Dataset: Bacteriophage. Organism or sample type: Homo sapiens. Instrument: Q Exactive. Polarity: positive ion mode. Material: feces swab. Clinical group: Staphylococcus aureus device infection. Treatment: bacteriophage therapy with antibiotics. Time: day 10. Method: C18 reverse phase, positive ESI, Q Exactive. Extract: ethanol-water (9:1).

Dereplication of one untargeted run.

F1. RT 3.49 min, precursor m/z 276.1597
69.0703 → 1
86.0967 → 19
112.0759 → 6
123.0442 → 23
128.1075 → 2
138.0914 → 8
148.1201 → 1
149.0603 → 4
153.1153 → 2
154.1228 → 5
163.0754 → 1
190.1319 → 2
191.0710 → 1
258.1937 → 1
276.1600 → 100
Level 3: related to the [M+H]+ ion of Piperanine, O=C(C=CCCc1ccc2c(c1)OCO2)N1CCCCC1, with -C (-12.0000 Da). So [M+H]+ of C16H21NO3. Treat the relationship as a lead only.
Peaks:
276.1600 = C16H22NO3+ (precursor)
191.0710 = C11H11O3+ (C5H11N lost)
163.0754 = C10H11O2+
154.1228 = C9H16NO+
149.0603 = C9H9O2+
138.0914 = C8H12NO+
128.1075 = C7H14NO+
123.0442 = C7H7O2+
112.0759 = C6H10NO+
86.0967 = C5H12N+
69.0703 = C5H9+

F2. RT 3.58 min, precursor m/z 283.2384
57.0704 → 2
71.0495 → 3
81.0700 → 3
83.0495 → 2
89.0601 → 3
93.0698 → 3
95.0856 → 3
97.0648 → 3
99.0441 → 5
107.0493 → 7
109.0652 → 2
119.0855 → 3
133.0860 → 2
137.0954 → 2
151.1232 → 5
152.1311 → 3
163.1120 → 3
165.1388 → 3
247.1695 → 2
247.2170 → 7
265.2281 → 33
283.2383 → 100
Tentative composition C16H31N2O2+. (p = 0.55).
Peaks:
283.2383 = C16H31N2O2+ (precursor)
265.2281 = C16H29N2O+ (H2O lost)
247.2170 = C16H27N2+ (2 H2O lost)
165.1388 = C10H17N2+
151.1232 = C9H15N2+
137.0954 = C9H13O+
119.0855 = C9H11+
109.0652 = C7H9O+
107.0493 = C7H7O+
99.0441 = C5H7O2+
97.0648 = C6H9O+
95.0856 = C7H11+
93.0698 = C7H9+
83.0495 = C5H7O+
81.0700 = C6H9+
71.0495 = C4H7O+
57.0704 = C4H9+

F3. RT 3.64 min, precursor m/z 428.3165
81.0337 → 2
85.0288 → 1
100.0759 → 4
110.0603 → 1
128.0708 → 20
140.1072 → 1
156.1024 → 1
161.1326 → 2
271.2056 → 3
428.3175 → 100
Likely formula C27H41NO3 ([M+H]+, ion C27H42NO3+). (p = 0.75).
Peaks:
428.3175 = C27H42NO3+ (precursor)
271.2056 = C19H27O+
161.1326 = C12H17+
156.1024 = C8H14NO2+
140.1072 = C8H14NO+
128.0708 = C6H10NO2+
110.0603 = C6H8NO+
100.0759 = C5H10NO+
85.0288 = C4H5O2+
81.0337 = C5H5O+

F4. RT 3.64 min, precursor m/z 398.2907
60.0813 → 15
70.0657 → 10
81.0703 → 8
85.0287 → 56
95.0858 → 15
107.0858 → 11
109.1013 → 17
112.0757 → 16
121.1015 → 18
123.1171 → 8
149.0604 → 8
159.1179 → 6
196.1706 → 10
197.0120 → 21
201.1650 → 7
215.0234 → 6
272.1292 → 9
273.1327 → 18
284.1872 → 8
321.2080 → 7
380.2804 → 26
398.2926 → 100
Level 3: CAR 15:2;O | C22H39NO5 | [M+H]+.
Peaks:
398.2926 = C22H40NO5+ (precursor)
380.2804 = C22H38NO4+ (H2O lost)
201.1650 = C15H21+
196.1706 = C12H22NO+
159.1179 = C12H15+
149.0604 = C9H9O2+
123.1171 = C9H15+
121.1015 = C9H13+
112.0757 = C6H10NO+
109.1013 = C8H13+
107.0858 = C8H11+
95.0858 = C7H11+
85.0287 = C4H5O2+
81.0703 = C6H9+
70.0657 = C4H8N+
60.0813 = C3H10N+

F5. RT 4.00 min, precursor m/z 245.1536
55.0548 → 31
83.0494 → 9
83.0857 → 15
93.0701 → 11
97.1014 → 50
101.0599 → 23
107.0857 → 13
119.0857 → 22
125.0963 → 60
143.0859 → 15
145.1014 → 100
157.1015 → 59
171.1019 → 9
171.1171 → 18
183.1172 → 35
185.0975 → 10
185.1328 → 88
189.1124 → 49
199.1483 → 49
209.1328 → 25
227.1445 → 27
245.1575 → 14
Composition C16H21O2+; not identified further. (p = 0.98).
Peaks:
209.1328 = C16H17+ (2 H2O lost)
199.1483 = C15H19+ (CH2O2 lost)
185.1328 = C14H17+ (C2H4O2 lost)
183.1172 = C14H15+ (C2H6O2 lost)
171.1171 = C13H15+ (C3H6O2 lost)
157.1015 = C12H13+ (C4H8O2 lost)
145.1014 = C11H13+
143.0859 = C11H11+
125.0963 = C8H13O+
119.0857 = C9H11+
107.0857 = C8H11+
101.0599 = C5H9O2+
97.1014 = C7H13+
93.0701 = C7H9+
83.0857 = C6H11+
83.0494 = C5H7O+
55.0548 = C4H7+

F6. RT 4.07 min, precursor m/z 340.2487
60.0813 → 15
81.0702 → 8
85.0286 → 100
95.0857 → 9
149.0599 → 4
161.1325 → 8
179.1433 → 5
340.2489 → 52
acylcarnitine; CAR 12:2; C19H33NO4; [M+H]+. Double-bond position and branching are not determined.
Peaks:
340.2489 = C19H34NO4+ (precursor)
179.1433 = C12H19O+
161.1325 = C12H17+
149.0599 = C9H9O2+
95.0857 = C7H11+
85.0286 = C4H5O2+
81.0702 = C6H9+
60.0813 = C3H10N+

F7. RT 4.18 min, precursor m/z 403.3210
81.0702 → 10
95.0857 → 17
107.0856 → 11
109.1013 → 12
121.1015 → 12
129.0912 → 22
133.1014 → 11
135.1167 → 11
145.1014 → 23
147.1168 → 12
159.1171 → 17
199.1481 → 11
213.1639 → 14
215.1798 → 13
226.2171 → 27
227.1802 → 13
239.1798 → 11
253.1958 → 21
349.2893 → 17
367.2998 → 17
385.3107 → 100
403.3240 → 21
Composition C26H43O3+; not identified further. Likely class: Steroids and steroid derivatives. (p = 1.00).
Peaks:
403.3240 = C26H43O3+ (precursor)
385.3107 = C26H41O2+ (H2O lost)
367.2998 = C26H39O+ (2 H2O lost)
349.2893 = C26H37+ (3 H2O lost)
227.1802 = C17H23+
215.1798 = C16H23+
213.1639 = C16H21+
199.1481 = C15H19+
159.1171 = C12H15+
147.1168 = C11H15+
145.1014 = C11H13+
135.1167 = C10H15+
133.1014 = C10H13+
129.0912 = C7H13O2+
121.1015 = C9H13+
109.1013 = C8H13+
107.0856 = C8H11+
95.0857 = C7H11+
81.0702 = C6H9+

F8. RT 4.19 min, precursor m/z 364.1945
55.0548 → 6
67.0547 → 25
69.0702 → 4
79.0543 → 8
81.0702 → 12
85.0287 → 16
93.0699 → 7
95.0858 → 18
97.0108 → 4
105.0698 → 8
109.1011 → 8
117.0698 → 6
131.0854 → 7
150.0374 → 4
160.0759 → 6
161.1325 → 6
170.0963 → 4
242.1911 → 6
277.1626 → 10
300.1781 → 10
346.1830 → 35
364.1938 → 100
Tentative composition C20H30NO3S+. (p = 0.87).
Peaks:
364.1938 = C20H30NO3S+ (precursor)
346.1830 = C20H28NO2S+ (H2O lost)
300.1781 = C19H26NS+ (CH2O2 + H2O lost)
277.1626 = C17H25OS+ (C3H5NO2 lost)
242.1911 = C17H24N+
170.0963 = C12H12N+
161.1325 = C12H17+
160.0759 = C10H10NO+
150.0374 = C8H8NS+
131.0854 = C10H11+
117.0698 = C9H9+
109.1011 = C8H13+
105.0698 = C8H9+
97.0108 = C5H5S+
95.0858 = C7H11+
93.0699 = C7H9+
85.0287 = C4H5O2+
81.0702 = C6H9+
79.0543 = C6H7+
69.0702 = C5H9+
67.0547 = C5H7+
55.0548 = C4H7+

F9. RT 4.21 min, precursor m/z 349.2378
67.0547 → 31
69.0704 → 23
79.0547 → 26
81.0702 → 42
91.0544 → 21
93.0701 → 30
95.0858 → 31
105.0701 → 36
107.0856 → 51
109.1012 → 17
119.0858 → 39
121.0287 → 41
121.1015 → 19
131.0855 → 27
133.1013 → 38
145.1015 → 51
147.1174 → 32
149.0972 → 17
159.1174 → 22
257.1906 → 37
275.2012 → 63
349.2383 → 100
Composition C21H33O4+; not identified further. (p = 0.99).
Peaks:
349.2383 = C21H33O4+ (precursor)
275.2012 = C18H27O2+ (C3H6O2 lost)
257.1906 = C18H25O+ (C3H8O3 lost)
159.1174 = C12H15+
149.0972 = C10H13O+
147.1174 = C11H15+
145.1015 = C11H13+
133.1013 = C10H13+
131.0855 = C10H11+
121.1015 = C9H13+
121.0287 = C7H5O2+
119.0858 = C9H11+
109.1012 = C8H13+
107.0856 = C8H11+
105.0701 = C8H9+
95.0858 = C7H11+
93.0701 = C7H9+
91.0544 = C7H7+
81.0702 = C6H9+
79.0547 = C6H7+
69.0704 = C5H9+
67.0547 = C5H7+

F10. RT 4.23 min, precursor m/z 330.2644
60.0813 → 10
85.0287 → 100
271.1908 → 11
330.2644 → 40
Fragments are those of a acylcarnitine. Mass fits CAR 11:0, C18H35NO4, as [M+H]+.
Peaks:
330.2644 = C18H36NO4+ (precursor)
271.1908 = C15H27O4+ (C3H9N lost)
85.0287 = C4H5O2+
60.0813 = C3H10N+

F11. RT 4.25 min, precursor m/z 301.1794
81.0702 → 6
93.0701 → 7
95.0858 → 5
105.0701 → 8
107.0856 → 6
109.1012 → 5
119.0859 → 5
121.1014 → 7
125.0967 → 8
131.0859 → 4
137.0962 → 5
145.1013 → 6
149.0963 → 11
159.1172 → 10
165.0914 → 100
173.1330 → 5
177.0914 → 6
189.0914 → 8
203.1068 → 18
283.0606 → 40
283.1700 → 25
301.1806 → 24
Composition C19H25O3+; not identified further. (p = 0.96).
Peaks:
301.1806 = C19H25O3+ (precursor)
283.1700 = C19H23O2+ (H2O lost)
203.1068 = C13H15O2+ (C6H10O lost)
189.0914 = C12H13O2+
177.0914 = C11H13O2+
173.1330 = C13H17+
165.0914 = C10H13O2+
159.1172 = C12H15+
149.0963 = C10H13O+
145.1013 = C11H13+
137.0962 = C9H13O+
131.0859 = C10H11+
125.0967 = C8H13O+
121.1014 = C9H13+
119.0859 = C9H11+
109.1012 = C8H13+
107.0856 = C8H11+
105.0701 = C8H9+
95.0858 = C7H11+
93.0701 = C7H9+
81.0702 = C6H9+

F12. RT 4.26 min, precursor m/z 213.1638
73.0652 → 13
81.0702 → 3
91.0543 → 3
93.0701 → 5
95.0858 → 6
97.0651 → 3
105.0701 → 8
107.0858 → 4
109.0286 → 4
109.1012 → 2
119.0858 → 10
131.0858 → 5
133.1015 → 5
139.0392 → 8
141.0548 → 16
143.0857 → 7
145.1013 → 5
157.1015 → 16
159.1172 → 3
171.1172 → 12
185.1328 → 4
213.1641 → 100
Composition C16H21+; not identified further. (p = 1.00).
Peaks:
213.1641 = C16H21+ (precursor)
185.1328 = C14H17+ (C2H4 lost)
171.1172 = C13H15+ (C3H6 lost)
159.1172 = C12H15+ (C4H6 lost)
157.1015 = C12H13+ (C4H8 lost)
145.1013 = C11H13+ (C5H8 lost)
143.0857 = C11H11+ (C5H10 lost)
133.1015 = C10H13+ (C6H8 lost)
131.0858 = C10H11+ (C6H10 lost)
119.0858 = C9H11+ (C7H10 lost)
109.1012 = C8H13+
107.0858 = C8H11+
105.0701 = C8H9+
95.0858 = C7H11+
93.0701 = C7H9+
91.0543 = C7H7+
81.0702 = C6H9+

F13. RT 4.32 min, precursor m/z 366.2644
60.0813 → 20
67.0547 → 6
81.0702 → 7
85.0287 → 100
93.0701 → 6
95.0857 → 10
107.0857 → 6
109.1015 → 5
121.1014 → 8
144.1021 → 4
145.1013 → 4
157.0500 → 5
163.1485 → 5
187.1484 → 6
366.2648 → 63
CAR 14:3, C21H35NO4, [M+H]+; acylcarnitine by its class-specific fragments.
Peaks:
366.2648 = C21H36NO4+ (precursor)
187.1484 = C14H19+
163.1485 = C12H19+
157.0500 = C7H9O4+
145.1013 = C11H13+
144.1021 = C7H14NO2+
121.1014 = C9H13+
109.1015 = C8H13+
107.0857 = C8H11+
95.0857 = C7H11+
93.0701 = C7H9+
85.0287 = C4H5O2+
81.0702 = C6H9+
67.0547 = C5H7+
60.0813 = C3H10N+

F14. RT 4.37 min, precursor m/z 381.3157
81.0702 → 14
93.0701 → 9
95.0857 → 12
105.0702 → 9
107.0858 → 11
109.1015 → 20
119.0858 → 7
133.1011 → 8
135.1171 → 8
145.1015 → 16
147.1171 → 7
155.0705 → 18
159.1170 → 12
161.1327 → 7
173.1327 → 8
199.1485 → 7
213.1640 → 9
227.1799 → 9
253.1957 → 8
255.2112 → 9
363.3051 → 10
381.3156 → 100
Composition C27H41O+; not identified further. Likely class: Steroids and steroid derivatives. May be an in-source fragment. (p = 1.00).
Peaks:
381.3156 = C27H41O+ (precursor)
363.3051 = C27H39+ (H2O lost)
255.2112 = C19H27+
253.1957 = C19H25+
227.1799 = C17H23+
213.1640 = C16H21+
199.1485 = C15H19+
173.1327 = C13H17+
161.1327 = C12H17+
159.1170 = C12H15+
147.1171 = C11H15+
145.1015 = C11H13+
135.1171 = C10H15+
133.1011 = C10H13+
119.0858 = C9H11+
109.1015 = C8H13+
107.0858 = C8H11+
105.0702 = C8H9+
95.0857 = C7H11+
93.0701 = C7H9+
81.0702 = C6H9+

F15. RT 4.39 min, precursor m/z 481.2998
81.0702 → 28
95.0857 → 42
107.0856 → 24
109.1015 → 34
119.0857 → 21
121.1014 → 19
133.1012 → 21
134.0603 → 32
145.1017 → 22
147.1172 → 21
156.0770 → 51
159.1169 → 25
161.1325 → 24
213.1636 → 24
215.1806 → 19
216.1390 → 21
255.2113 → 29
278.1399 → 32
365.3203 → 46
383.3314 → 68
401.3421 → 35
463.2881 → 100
Likely formula C27H48O7S ([M+H-2H2O]+, ion C27H45O5S+). Likely class: Steroids and steroid derivatives. (p = 0.90).
Peaks:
463.2881 = C27H43O4S+ (H2O lost)
401.3421 = C27H45O2+ (SO3 lost)
383.3314 = C27H43O+ (H2O4S lost)
255.2113 = C19H27+
215.1806 = C16H23+
213.1636 = C16H21+
161.1325 = C12H17+
159.1169 = C12H15+
147.1172 = C11H15+
145.1017 = C11H13+
133.1012 = C10H13+
121.1014 = C9H13+
119.0857 = C9H11+
109.1015 = C8H13+
107.0856 = C8H11+
95.0857 = C7H11+
81.0702 = C6H9+
Ranked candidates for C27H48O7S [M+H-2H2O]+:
CC(CCCC(C)C1CCC2C3C(O)CC4CC(O)CCC4(C)C3CC(O)C12C)COS(=O)(=O)O (in silico) (0.10)
other (0.90)

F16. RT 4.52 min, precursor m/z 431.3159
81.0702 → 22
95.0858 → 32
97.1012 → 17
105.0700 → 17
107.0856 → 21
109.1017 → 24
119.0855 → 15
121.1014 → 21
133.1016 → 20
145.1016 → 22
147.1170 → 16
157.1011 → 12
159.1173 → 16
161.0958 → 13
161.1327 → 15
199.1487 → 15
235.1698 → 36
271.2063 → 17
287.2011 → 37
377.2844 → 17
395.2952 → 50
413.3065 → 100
Level 3: related to the [M+H]+ ion of 9-acetyl-17-hydroxy-10,14-dimethyl-20-oxahexacyclo[11.9.0.0<2,10>.0<4,9>.0<14, 19>.0<19,21>]docosane, CC(=O)C12CCCCC1CC1C3CC4OC45CC(O)CCC5(C)C3CCC12C, with +C2H4O (+44.0262 Da). So [M+H]+ of C27H42O4. The link is tentative.
Peaks:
413.3065 = C27H41O3+ (H2O lost)
395.2952 = C27H39O2+ (2 H2O lost)
377.2844 = C27H37O+ (3 H2O lost)
271.2063 = C19H27O+
235.1698 = C15H23O2+
199.1487 = C15H19+
161.1327 = C12H17+
161.0958 = C11H13O+
159.1173 = C12H15+
157.1011 = C12H13+
147.1170 = C11H15+
145.1016 = C11H13+
133.1016 = C10H13+
121.1014 = C9H13+
119.0855 = C9H11+
109.1017 = C8H13+
107.0856 = C8H11+
105.0700 = C8H9+
95.0858 = C7H11+
81.0702 = C6H9+

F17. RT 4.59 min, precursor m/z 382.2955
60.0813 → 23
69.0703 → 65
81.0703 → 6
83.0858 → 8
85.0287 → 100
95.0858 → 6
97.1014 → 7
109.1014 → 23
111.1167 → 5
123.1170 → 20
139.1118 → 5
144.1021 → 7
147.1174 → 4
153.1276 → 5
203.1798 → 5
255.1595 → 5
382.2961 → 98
CAR 15:2, C22H39NO4, [M+H]+; acylcarnitine by its class-specific fragments. The chain is known only by its carbons and double bonds.
Peaks:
382.2961 = C22H40NO4+ (precursor)
255.1595 = C14H23O4+
203.1798 = C15H23+
153.1276 = C10H17O+
147.1174 = C11H15+
144.1021 = C7H14NO2+
139.1118 = C9H15O+
123.1170 = C9H15+
111.1167 = C8H15+
109.1014 = C8H13+
97.1014 = C7H13+
95.0858 = C7H11+
85.0287 = C4H5O2+
83.0858 = C6H11+
81.0703 = C6H9+
69.0703 = C5H9+
60.0813 = C3H10N+

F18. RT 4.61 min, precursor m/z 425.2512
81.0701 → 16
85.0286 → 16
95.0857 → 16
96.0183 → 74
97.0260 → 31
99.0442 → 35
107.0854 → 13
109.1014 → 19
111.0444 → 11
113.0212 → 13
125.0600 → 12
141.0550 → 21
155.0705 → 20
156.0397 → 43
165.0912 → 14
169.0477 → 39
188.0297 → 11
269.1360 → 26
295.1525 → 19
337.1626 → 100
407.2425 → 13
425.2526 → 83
Likely formula C21H38O7 ([M+Na]+, ion C21H38NaO7+). (p = 0.91).
Peaks:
425.2526 = C21H38NaO7+ (precursor)
337.1626 = C16H26NaO6+ (C5H12O lost)
295.1525 = C14H24NaO5+
269.1360 = C12H22NaO5+
169.0477 = C6H10NaO4+
165.0912 = C10H13O2+
155.0705 = C8H11O3+
141.0550 = C7H9O3+
125.0600 = C7H9O2+
113.0212 = C3H6NaO3+
111.0444 = C6H7O2+
109.1014 = C8H13+
107.0854 = C8H11+
99.0442 = C5H7O2+
97.0260 = C3H6NaO2+
95.0857 = C7H11+
85.0286 = C4H5O2+
81.0701 = C6H9+

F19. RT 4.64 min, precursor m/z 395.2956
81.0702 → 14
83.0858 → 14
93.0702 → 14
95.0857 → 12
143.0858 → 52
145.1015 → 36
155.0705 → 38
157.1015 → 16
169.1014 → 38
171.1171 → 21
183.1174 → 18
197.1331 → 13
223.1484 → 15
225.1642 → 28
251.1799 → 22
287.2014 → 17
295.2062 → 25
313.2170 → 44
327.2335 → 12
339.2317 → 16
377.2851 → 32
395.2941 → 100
Composition C27H39O2+; not identified further. Likely class: Steroids and steroid derivatives. (p = 0.99).
Peaks:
395.2941 = C27H39O2+ (precursor)
377.2851 = C27H37O+ (H2O lost)
339.2317 = C23H31O2+ (C4H8 lost)
327.2335 = C22H31O2+ (C5H8 lost)
313.2170 = C21H29O2+ (C6H10 lost)
295.2062 = C21H27O+
287.2014 = C19H27O2+
251.1799 = C19H23+
225.1642 = C17H21+
223.1484 = C17H19+
197.1331 = C15H17+
183.1174 = C14H15+
171.1171 = C13H15+
169.1014 = C13H13+
157.1015 = C12H13+
145.1015 = C11H13+
143.0858 = C11H11+
95.0857 = C7H11+
93.0702 = C7H9+
83.0858 = C6H11+
81.0702 = C6H9+

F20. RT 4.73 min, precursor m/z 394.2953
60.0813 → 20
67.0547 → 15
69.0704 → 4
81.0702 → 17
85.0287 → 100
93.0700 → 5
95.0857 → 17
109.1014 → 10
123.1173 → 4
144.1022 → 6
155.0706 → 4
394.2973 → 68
Composition C23H40NO4+; not identified further. Likely class: Fatty Acyls. (p = 1.00).
Peaks:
394.2973 = C23H40NO4+ (precursor)
155.0706 = C8H11O3+
144.1022 = C7H14NO2+
123.1173 = C9H15+
109.1014 = C8H13+
95.0857 = C7H11+
93.0700 = C7H9+
85.0287 = C4H5O2+
81.0702 = C6H9+
69.0704 = C5H9+
67.0547 = C5H7+
60.0813 = C3H10N+

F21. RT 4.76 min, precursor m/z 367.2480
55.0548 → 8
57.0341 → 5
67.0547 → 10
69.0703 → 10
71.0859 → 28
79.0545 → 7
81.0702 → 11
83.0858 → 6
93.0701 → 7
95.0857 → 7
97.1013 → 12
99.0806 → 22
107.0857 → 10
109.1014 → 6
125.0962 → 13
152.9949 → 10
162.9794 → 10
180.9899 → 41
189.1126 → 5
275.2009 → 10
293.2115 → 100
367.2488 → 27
Composition C21H35O5+; not identified further. (p = 0.96).
Peaks:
367.2488 = C21H35O5+ (precursor)
293.2115 = C18H29O3+ (C3H6O2 lost)
275.2009 = C18H27O2+ (C3H8O3 lost)
189.1126 = C9H17O4+
125.0962 = C8H13O+
109.1014 = C8H13+
107.0857 = C8H11+
99.0806 = C6H11O+
97.1013 = C7H13+
95.0857 = C7H11+
93.0701 = C7H9+
83.0858 = C6H11+
81.0702 = C6H9+
79.0545 = C6H7+
71.0859 = C5H11+
69.0703 = C5H9+
67.0547 = C5H7+
57.0341 = C3H5O+
55.0548 = C4H7+

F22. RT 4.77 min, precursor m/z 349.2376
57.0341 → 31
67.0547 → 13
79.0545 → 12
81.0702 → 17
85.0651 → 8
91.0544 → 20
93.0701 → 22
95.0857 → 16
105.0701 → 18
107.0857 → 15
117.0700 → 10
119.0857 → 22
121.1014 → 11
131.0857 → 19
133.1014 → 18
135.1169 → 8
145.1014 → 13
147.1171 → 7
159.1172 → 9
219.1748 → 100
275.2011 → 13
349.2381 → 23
Composition C21H33O4+; not identified further. (p = 0.98).
Peaks:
349.2381 = C21H33O4+ (precursor)
275.2011 = C18H27O2+ (C3H6O2 lost)
219.1748 = C15H23O+
159.1172 = C12H15+
147.1171 = C11H15+
145.1014 = C11H13+
135.1169 = C10H15+
133.1014 = C10H13+
131.0857 = C10H11+
121.1014 = C9H13+
119.0857 = C9H11+
117.0700 = C9H9+
107.0857 = C8H11+
105.0701 = C8H9+
95.0857 = C7H11+
93.0701 = C7H9+
91.0544 = C7H7+
85.0651 = C5H9O+
81.0702 = C6H9+
79.0545 = C6H7+
67.0547 = C5H7+
57.0341 = C3H5O+

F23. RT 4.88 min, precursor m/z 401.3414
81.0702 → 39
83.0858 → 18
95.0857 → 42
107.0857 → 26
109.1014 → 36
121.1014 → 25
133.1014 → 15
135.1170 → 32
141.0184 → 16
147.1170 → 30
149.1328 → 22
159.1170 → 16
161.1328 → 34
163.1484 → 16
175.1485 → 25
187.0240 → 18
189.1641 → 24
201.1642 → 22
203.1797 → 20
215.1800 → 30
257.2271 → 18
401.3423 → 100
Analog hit: 24(S)-hydroxycholesterol | CC(C)C(O)CCC(C)C1CCC2C3CC=C4CC(O)CCC4(C)C3CCC12C | [M+H-H2O]+ | delta +15.9949 | +O. Ion formula C27H45O2+. Likely change: an extra oxygen (hydroxylated or oxidized form). The scaffold is a hypothesis.
Peaks:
401.3423 = C27H45O2+ (precursor)
257.2271 = C19H29+
215.1800 = C16H23+
203.1797 = C15H23+
201.1642 = C15H21+
189.1641 = C14H21+
175.1485 = C13H19+
163.1484 = C12H19+
161.1328 = C12H17+
159.1170 = C12H15+
149.1328 = C11H17+
147.1170 = C11H15+
135.1170 = C10H15+
133.1014 = C10H13+
121.1014 = C9H13+
109.1014 = C8H13+
107.0857 = C8H11+
95.0857 = C7H11+
83.0858 = C6H11+
81.0702 = C6H9+

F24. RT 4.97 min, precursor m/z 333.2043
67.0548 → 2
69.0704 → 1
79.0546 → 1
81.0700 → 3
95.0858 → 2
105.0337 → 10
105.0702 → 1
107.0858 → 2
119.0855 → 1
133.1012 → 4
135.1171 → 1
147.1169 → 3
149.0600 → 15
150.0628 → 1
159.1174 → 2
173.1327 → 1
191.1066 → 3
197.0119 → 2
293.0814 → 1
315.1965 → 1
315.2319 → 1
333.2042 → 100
Composition C18H30NaO4+; not identified further. This ion alone may not settle the call. (p = 0.91).
Peaks:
333.2042 = C18H30NaO4+ (precursor)
191.1066 = C12H15O2+
173.1327 = C13H17+
159.1174 = C12H15+
149.0600 = C9H9O2+
147.1169 = C11H15+
135.1171 = C10H15+
133.1012 = C10H13+
119.0855 = C9H11+
107.0858 = C8H11+
105.0702 = C8H9+
105.0337 = C7H5O+
95.0858 = C7H11+
81.0700 = C6H9+
79.0546 = C6H7+
69.0704 = C5H9+
67.0548 = C5H7+

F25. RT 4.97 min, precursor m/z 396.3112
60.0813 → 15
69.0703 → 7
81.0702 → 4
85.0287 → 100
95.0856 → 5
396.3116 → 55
acylcarnitine; CAR 16:2; C23H41NO4; [M+H]+. Double-bond position and branching are not determined.
Peaks:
396.3116 = C23H42NO4+ (precursor)
95.0856 = C7H11+
85.0287 = C4H5O2+
81.0702 = C6H9+
69.0703 = C5H9+
60.0813 = C3H10N+
